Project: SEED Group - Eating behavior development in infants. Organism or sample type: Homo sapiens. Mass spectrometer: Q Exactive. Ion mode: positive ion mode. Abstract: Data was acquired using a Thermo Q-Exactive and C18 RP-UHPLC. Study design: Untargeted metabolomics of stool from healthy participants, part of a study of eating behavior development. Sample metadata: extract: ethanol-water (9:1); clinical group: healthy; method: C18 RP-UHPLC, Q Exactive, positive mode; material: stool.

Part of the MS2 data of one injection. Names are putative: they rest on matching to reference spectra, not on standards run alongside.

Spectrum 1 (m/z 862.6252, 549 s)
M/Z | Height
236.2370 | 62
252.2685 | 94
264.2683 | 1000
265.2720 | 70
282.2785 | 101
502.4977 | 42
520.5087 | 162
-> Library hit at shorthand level: Hex2Cer 18:1;O2/16:0 | C46H87NO13 | [M+H]+.
Peak assignments: 252.2685 = C17H34N+; 264.2683 = C18H34N+; 282.2785 = C18H36NO+; 502.4977 = C34H64NO+; 520.5087 = C34H66NO2+

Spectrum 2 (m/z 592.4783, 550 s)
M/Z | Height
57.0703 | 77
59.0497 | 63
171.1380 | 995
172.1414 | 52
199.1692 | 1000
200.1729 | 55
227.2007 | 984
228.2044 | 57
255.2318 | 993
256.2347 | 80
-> Ion C32H66NO8+, likely [M+NH4]+ of C32H62O8; structure open.
Candidates for C32H62O8 [M+NH4]+, with the chance of each: CCCCCCCCCCCCCC(=O)OCCOCCOCCOCCOCCOC(=O)CCCCCCC (in silico): 20%; CCCCCCCCCCCC(=O)OCCOCCOCCOCCOCCOC(=O)CCCCCCCCC: 4%; not listed: 76%
Peak assignments: 57.0703 = C4H9+; 59.0497 = C3H7O+; 171.1380 = C10H19O2+; 199.1692 = C12H23O2+; 227.2007 = C14H27O2+; 255.2318 = C16H31O2+

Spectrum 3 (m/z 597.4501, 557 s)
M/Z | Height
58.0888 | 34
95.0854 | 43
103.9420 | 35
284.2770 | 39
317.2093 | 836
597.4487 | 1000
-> Unassigned.

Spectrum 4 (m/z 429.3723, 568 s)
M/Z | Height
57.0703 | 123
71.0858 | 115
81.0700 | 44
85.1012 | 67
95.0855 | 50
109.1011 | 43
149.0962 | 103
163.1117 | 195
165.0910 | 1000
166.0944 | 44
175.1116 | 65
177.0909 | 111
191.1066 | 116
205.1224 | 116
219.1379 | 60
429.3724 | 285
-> Composition C29H49O2+; not identified further.
Peak assignments: 57.0703 = C4H9+; 71.0858 = C5H11+; 81.0700 = C6H9+; 85.1012 = C6H13+; 95.0855 = C7H11+; 109.1011 = C8H13+; 149.0962 = C10H13O+; 163.1117 = C11H15O+; 165.0910 = C10H13O2+; 175.1116 = C12H15O+; 177.0909 = C11H13O2+; 191.1066 = C12H15O2+; 205.1224 = C13H17O2+; 219.1379 = C14H19O2+; 429.3724 = C29H49O2+ (precursor)

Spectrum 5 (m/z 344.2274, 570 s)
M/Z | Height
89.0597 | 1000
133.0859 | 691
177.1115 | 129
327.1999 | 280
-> [M+NH4]+ of C14H30O8: heptaethylene glycol, OCCOCCOCCOCCOCCOCCOCCO.
Candidates for C14H30O8 [M+NH4]+, with the chance of each: heptaethylene glycol, OCCOCCOCCOCCOCCOCCOCCO: 95%; not listed: 5%
Peak assignments: 89.0597 = C4H9O2+ from *CCOCCO; 133.0859 = C6H13O3+ from *CCOCCOCCO; 177.1115 = C8H17O4+ from *CCOCCOCCOCCO; 327.1999 = C14H31O8+ (loss of NH3)
